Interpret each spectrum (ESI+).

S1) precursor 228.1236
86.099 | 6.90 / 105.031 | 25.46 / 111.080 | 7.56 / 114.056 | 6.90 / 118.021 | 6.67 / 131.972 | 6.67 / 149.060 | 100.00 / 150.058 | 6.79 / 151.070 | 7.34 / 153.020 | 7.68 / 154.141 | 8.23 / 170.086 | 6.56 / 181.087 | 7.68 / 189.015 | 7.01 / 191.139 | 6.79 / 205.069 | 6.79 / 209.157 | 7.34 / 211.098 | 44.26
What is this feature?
The ion is C11H18NO4+. Retention 1.1 min.
Annotated peaks: 181.087 C10H13O3+ loss of CH5NO | 149.060 C9H9O2+ loss of C2H9NO2 | 114.056 C5H8NO2+ | 111.080 C7H11O+

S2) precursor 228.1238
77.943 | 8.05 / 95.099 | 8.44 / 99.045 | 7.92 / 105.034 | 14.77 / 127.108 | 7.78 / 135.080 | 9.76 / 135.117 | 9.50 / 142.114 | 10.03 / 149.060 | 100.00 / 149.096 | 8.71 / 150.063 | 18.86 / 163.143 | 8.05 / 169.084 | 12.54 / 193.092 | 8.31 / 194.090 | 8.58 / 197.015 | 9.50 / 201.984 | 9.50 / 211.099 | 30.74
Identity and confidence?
The ion is C11H18NO4+. Retention 1.2 min.
Annotated peaks: 149.096 C10H13O+ loss of CH5NO3 | 149.060 C9H9O2+ loss of C2H9NO2 | 135.117 C10H15+ loss of CH3NO4 | 135.080 C9H11O+ loss of C2H7NO3 | 105.034 C7H5O+ | 99.045 C5H7O2+

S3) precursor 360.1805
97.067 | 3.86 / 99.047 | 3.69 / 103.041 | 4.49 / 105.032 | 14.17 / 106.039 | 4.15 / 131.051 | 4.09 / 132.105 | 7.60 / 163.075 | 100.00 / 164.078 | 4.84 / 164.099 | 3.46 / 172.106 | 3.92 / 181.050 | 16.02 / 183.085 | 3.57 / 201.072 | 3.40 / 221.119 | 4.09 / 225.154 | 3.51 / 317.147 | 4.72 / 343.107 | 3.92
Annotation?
The ion is C20H26NO5+. Class: Benzene and substituted derivatives. Retention 2.1 min.
Annotated peaks: 181.050 C9H9O4+ | 163.075 C10H11O2+

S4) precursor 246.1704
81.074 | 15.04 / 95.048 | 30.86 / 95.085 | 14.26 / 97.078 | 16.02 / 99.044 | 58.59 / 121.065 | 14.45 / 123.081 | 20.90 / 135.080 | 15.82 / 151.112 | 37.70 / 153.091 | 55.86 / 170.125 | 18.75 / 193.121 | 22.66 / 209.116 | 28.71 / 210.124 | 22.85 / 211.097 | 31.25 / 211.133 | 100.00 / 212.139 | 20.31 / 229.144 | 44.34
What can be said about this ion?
Likely formula C12H20O4 ([M+NH4]+, ion C12H24NO4+). Retention 2.3 min.
Chance of each structure for C12H20O4 [M+NH4]+: CC(=O)CCC(=O)CCCCCCC(=O)O (in silico) (0.12) | 9,12-Dioxo-dodecanoic acid, O=CCCC(=O)CCCCCCCC(=O)O (0.07) | methyl 7,10-dioxoundecanoate, COC(=O)CCCCCC(=O)CCC(C)=O (0.03) | other (0.78)
Annotated peaks: 229.144 C12H21O4+ loss of NH3 | 211.133 C12H19O3+ loss of H2O + NH3 | 210.124 C12H18O3+• | 193.121 C12H17O2+ loss of 2 H2O + NH3 | 153.091 C9H13O2+ loss of C3H11NO2 | 151.112 C10H15O+ loss of C2H9NO3 | 135.080 C9H11O+ | 123.081 C8H11O+ | 121.065 C8H9O+ | 99.044 C5H7O2+ | 95.085 C7H11+

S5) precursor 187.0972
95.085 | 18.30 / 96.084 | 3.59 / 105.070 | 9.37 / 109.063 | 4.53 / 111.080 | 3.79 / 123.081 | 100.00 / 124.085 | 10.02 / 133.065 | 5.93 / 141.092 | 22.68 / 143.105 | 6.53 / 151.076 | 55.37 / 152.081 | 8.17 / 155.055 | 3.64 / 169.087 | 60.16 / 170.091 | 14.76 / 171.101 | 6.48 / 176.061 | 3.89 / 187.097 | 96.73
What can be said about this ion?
Likely formula C9H14O4 ([M+H]+, ion C9H15O4+). Retention 2.3 min.
Chance of each structure for C9H14O4 [M+H]+: 3-(7-oxooxepan-2-yl)propanoic acid, O=C(O)CCC1CCCCC(=O)O1 (0.06) | other (0.94)
Annotated peaks: 187.097 C9H15O4+ (precursor) | 151.076 C9H11O2+ loss of 2 H2O | 141.092 C8H13O2+ loss of CH2O2 | 133.065 C9H9O+ loss of 3 H2O | 123.081 C8H11O+ loss of CH2O2 + H2O | 105.070 C8H9+ loss of CH6O4 | 95.085 C7H11+ loss of C2H4O4

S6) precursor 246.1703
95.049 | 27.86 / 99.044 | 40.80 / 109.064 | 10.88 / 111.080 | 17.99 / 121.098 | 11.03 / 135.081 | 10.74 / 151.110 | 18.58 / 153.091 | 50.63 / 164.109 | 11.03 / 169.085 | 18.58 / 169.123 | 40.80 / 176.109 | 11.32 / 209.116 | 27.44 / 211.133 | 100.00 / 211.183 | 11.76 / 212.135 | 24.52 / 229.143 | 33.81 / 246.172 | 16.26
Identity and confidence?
Likely formula C12H20O4 ([M+NH4]+, ion C12H24NO4+). Retention 2.4 min.
Annotated peaks: 246.172 C12H24NO4+ (precursor) | 229.143 C12H21O4+ loss of NH3 | 211.133 C12H19O3+ loss of H2O + NH3 | 169.085 C9H13O3+ loss of C3H11NO | 153.091 C9H13O2+ loss of C3H11NO2 | 135.081 C9H11O+ | 111.080 C7H11O+ | 109.064 C7H9O+ | 99.044 C5H7O2+ | 95.049 C6H7O+

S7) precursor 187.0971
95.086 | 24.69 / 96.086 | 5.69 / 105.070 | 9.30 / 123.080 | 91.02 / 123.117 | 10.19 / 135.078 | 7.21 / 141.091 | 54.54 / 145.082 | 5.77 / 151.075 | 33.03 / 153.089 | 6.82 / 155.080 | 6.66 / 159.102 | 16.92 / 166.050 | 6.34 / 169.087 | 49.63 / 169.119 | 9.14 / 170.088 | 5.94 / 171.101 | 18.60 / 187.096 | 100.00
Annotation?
The ion is C9H15O4+. Retention 2.4 min.
Annotated peaks: 187.096 C9H15O4+ (precursor) | 169.087 C9H13O3+ loss of H2O | 159.102 C8H15O3+ loss of CO | 151.075 C9H11O2+ loss of 2 H2O | 141.091 C8H13O2+ loss of CH2O2 | 123.080 C8H11O+ loss of CH2O2 + H2O | 105.070 C8H9+ loss of CH6O4 | 95.086 C7H11+ loss of C2H4O4

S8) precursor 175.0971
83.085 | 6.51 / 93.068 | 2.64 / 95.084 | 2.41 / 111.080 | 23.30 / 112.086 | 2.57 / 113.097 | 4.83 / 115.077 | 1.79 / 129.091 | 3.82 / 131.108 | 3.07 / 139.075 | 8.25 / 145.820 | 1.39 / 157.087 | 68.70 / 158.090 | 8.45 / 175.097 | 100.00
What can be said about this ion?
The ion is C8H15O4+. Class: Fatty Acyls. Retention 2.7 min.
Annotated peaks: 175.097 C8H15O4+ (precursor) | 157.087 C8H13O3+ loss of H2O | 139.075 C8H11O2+ loss of 2 H2O | 131.108 C7H15O2+ loss of CO2 | 129.091 C7H13O2+ loss of CH2O2 | 113.097 C7H13O+ loss of CH2O3 | 111.080 C7H11O+ loss of CH2O2 + H2O | 83.085 C6H11+ loss of C2H4O4

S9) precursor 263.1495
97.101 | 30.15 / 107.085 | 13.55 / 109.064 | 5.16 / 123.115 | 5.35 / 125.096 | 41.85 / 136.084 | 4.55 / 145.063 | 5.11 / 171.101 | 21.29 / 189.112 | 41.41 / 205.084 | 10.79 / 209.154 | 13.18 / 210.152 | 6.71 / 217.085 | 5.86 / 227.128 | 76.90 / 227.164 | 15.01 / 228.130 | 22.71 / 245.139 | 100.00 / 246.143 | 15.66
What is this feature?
Likely formula C12H22O6 ([M+H]+, ion C12H23O6+). Class: Hydroxy acids and derivatives. Retention 3.1 min.
Annotated peaks: 245.139 C12H21O5+ loss of H2O | 227.128 C12H19O4+ loss of 2 H2O | 189.112 C9H17O4+ loss of C3H6O2 | 171.101 C9H15O3+ loss of C3H8O3 | 125.096 C8H13O+ | 107.085 C8H11+ | 97.101 C7H13+

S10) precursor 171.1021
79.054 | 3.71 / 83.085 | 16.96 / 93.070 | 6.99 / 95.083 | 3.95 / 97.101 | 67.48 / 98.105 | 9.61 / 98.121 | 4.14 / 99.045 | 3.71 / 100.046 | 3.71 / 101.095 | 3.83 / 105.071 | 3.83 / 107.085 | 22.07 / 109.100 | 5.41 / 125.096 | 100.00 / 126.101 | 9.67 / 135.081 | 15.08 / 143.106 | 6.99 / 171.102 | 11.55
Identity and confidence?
The ion is C9H15O3+. Retention 3.1 min.
Annotated peaks: 171.102 C9H15O3+ (precursor) | 143.106 C8H15O2+ loss of CO | 135.081 C9H11O+ loss of 2 H2O | 125.096 C8H13O+ loss of CH2O2 | 109.100 C8H13+ loss of CH2O3 | 107.085 C8H11+ loss of CH2O2 + H2O | 97.101 C7H13+ loss of C2H2O3 | 93.070 C7H9+ loss of C2H6O3 | 83.085 C6H11+ loss of C3H4O3

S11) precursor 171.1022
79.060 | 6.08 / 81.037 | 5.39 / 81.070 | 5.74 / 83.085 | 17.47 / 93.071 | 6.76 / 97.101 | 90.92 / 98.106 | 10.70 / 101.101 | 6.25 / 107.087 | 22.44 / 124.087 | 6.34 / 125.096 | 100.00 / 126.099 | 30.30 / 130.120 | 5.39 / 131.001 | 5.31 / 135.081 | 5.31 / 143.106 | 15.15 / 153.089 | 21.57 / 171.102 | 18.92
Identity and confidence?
The ion is C9H15O3+. Retention 3.2 min.
Chance of each structure for C9H14O3 [M+H]+: 3-butyl-3-methyloxolane-2,5-dione, CCCCC1(C)CC(=O)OC1=O (0.06) | 4-butyloxane-2,6-dione, CCCCC1CC(=O)OC(=O)C1 (0.04) | other (0.90)
Annotated peaks: 171.102 C9H15O3+ (precursor) | 143.106 C8H15O2+ loss of CO | 135.081 C9H11O+ loss of 2 H2O | 125.096 C8H13O+ loss of CH2O2 | 97.101 C7H13+ loss of C2H2O3 | 93.071 C7H9+ loss of C2H6O3 | 83.085 C6H11+ loss of C3H4O3 | 81.070 C6H9+ loss of C3H6O3

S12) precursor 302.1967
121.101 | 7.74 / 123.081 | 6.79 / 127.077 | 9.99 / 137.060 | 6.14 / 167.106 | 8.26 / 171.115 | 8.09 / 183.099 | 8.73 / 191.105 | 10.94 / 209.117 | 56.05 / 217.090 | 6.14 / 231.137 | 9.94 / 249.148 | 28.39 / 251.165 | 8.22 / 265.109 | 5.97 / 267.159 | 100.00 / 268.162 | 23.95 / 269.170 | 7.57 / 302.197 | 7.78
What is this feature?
Likely formula C15H24O5 ([M+NH4]+, ion C15H28NO5+). Retention 3.2 min.
Annotated peaks: 302.197 C15H28NO5+ (precursor) | 267.159 C15H23O4+ loss of H2O + NH3 | 249.148 C15H21O3+ loss of 2 H2O + NH3 | 231.137 C15H19O2+ loss of H9NO3 | 209.117 C12H17O3+ loss of C3H11NO2 | 167.106 C10H15O2+ | 137.060 C8H9O2+ | 123.081 C8H11O+ | 121.101 C9H13+

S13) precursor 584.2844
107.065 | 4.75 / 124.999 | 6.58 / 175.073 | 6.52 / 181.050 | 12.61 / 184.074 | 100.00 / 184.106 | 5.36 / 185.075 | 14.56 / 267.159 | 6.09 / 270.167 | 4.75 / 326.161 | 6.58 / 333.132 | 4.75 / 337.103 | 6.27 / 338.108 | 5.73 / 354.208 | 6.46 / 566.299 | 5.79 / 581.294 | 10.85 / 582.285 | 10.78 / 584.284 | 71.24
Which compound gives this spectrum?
No annotation. Retention 3.6 min.

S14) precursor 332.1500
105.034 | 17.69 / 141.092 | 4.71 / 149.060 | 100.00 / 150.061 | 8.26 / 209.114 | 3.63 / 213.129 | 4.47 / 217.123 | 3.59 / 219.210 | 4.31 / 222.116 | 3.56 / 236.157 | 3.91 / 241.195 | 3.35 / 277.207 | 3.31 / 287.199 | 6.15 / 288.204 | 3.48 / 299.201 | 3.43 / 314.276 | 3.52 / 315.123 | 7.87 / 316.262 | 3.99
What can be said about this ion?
The ion is C18H22NO5+. Retention 4.3 min.
Annotated peaks: 315.123 C18H19O5+ loss of NH3 | 213.129 C15H17O+ | 149.060 C9H9O2+ | 141.092 C8H13O2+ | 105.034 C7H5O+

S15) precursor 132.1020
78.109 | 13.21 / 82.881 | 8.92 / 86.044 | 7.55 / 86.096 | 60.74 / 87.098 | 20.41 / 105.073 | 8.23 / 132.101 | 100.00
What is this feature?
Likely formula C6H13NO2 ([M+H]+, ion C6H14NO2+). Class: Carboxylic acids and derivatives. Retention 4.4 min.
Chance of each structure for C6H13NO2 [M+H]+: Leucine, CC(C)CC(N)C(=O)O (0.26) | Isoleucine, CCC(C)C(N)C(=O)O (0.03) | other (0.71)
Annotated peaks: 132.101 C6H14NO2+ (precursor) | 86.096 C5H12N+ loss of CH2O2

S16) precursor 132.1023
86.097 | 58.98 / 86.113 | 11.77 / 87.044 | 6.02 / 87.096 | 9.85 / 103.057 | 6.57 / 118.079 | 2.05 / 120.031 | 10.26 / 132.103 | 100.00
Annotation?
Likely formula C6H13NO2 ([M+H]+, ion C6H14NO2+). Class: Carboxylic acids and derivatives. Retention 4.9 min.
Chance of each structure for C6H13NO2 [M+H]+: Leucine, CC(C)CC(N)C(=O)O (0.45) | Isoleucine, CCC(C)C(N)C(=O)O (0.12) | butylaminomethyl formate, CCCCNCOC=O (0.04) | other (0.39)
Annotated peaks: 132.103 C6H14NO2+ (precursor) | 87.044 C4H7O2+ loss of C2H7N | 86.097 C5H12N+ loss of CH2O2

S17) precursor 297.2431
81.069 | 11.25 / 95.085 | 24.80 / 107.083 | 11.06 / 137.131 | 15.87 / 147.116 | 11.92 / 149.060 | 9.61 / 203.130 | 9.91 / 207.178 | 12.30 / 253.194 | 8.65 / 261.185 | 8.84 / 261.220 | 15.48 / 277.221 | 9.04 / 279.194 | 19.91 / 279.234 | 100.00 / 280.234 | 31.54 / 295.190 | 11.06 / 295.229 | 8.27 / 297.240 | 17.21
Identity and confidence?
The ion is C18H33O3+. Retention 4.9 min.
Annotated peaks: 297.240 C18H33O3+ (precursor) | 279.234 C18H31O2+ loss of H2O | 261.220 C18H29O+ loss of 2 H2O | 147.116 C11H15+ | 95.085 C7H11+

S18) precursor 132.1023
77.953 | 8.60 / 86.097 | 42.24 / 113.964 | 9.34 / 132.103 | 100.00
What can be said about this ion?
Likely formula C6H13NO2 ([M+H]+, ion C6H14NO2+). Class: Carboxylic acids and derivatives. Retention 5.6 min.
Chance of each structure for C6H13NO2 [M+H]+: Isoleucine, CCC(C)C(N)C(=O)O (0.26) | Leucine, CC(C)CC(N)C(=O)O (0.05) | other (0.69)
Annotated peaks: 132.103 C6H14NO2+ (precursor) | 86.097 C5H12N+ loss of CH2O2

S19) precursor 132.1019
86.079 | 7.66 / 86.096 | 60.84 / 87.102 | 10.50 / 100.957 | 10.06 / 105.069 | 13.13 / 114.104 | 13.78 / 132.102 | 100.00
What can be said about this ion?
Likely formula C6H13NO2 ([M+H]+, ion C6H14NO2+). Class: Carboxylic acids and derivatives. Retention 5.7 min.
Chance of each structure for C6H13NO2 [M+H]+: Leucine, CC(C)CC(N)C(=O)O (0.07) | Isoleucine, CCC(C)C(N)C(=O)O (0.05) | other (0.88)
Annotated peaks: 132.102 C6H14NO2+ (precursor) | 86.096 C5H12N+ loss of CH2O2

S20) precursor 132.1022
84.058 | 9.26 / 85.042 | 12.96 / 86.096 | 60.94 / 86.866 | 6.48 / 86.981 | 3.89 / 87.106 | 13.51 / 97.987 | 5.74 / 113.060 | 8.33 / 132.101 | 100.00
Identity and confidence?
Likely formula C6H13NO2 ([M+H]+, ion C6H14NO2+). Class: Carboxylic acids and derivatives. Retention 5.7 min.
Chance of each structure for C6H13NO2 [M+H]+: Isoleucine, CCC(C)C(N)C(=O)O (0.15) | Leucine, CC(C)CC(N)C(=O)O (0.05) | other (0.80)
Annotated peaks: 132.101 C6H14NO2+ (precursor) | 86.096 C5H12N+ loss of CH2O2

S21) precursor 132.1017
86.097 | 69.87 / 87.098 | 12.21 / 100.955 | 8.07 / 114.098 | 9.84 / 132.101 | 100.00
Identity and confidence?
Likely formula C6H13NO2 ([M+H]+, ion C6H14NO2+). Class: Carboxylic acids and derivatives. Retention 8.5 min.
Chance of each structure for C6H13NO2 [M+H]+: Isoleucine, CCC(C)C(N)C(=O)O (0.26) | Leucine, CC(C)CC(N)C(=O)O (0.03) | other (0.71)
Annotated peaks: 132.101 C6H14NO2+ (precursor) | 86.097 C5H12N+ loss of CH2O2

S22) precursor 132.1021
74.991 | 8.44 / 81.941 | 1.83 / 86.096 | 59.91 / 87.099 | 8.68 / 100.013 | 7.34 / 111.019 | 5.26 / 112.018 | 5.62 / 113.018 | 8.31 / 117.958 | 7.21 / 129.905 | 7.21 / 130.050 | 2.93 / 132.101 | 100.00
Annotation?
Likely formula C6H13NO2 ([M+H]+, ion C6H14NO2+). Class: Carboxylic acids and derivatives. Retention 9.1 min.
Chance of each structure for C6H13NO2 [M+H]+: Leucine, CC(C)CC(N)C(=O)O (0.26) | Isoleucine, CCC(C)C(N)C(=O)O (0.05) | other (0.69)
Annotated peaks: 132.101 C6H14NO2+ (precursor) | 86.096 C5H12N+ loss of CH2O2

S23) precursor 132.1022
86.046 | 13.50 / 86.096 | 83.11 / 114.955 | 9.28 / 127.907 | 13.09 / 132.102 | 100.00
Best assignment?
Likely formula C6H13NO2 ([M+H]+, ion C6H14NO2+). Class: Carboxylic acids and derivatives. Retention 9.2 min.
Chance of each structure for C6H13NO2 [M+H]+: Isoleucine, CCC(C)C(N)C(=O)O (0.26) | Leucine, CC(C)CC(N)C(=O)O (0.04) | other (0.70)
Annotated peaks: 132.102 C6H14NO2+ (precursor) | 86.096 C5H12N+ loss of CH2O2

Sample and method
Sample origin: Homo sapiens
Acquired on: maXis
Study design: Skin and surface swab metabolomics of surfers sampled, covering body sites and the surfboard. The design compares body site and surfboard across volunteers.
Preparation in this study: Swabs of body sites and surfboard extracted; C18 reversed-phase LC-MS in positive mode on a maXis QTOF.
Material: surfboard surface swab
Method: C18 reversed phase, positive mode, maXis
Title: Surferbiome Ireland
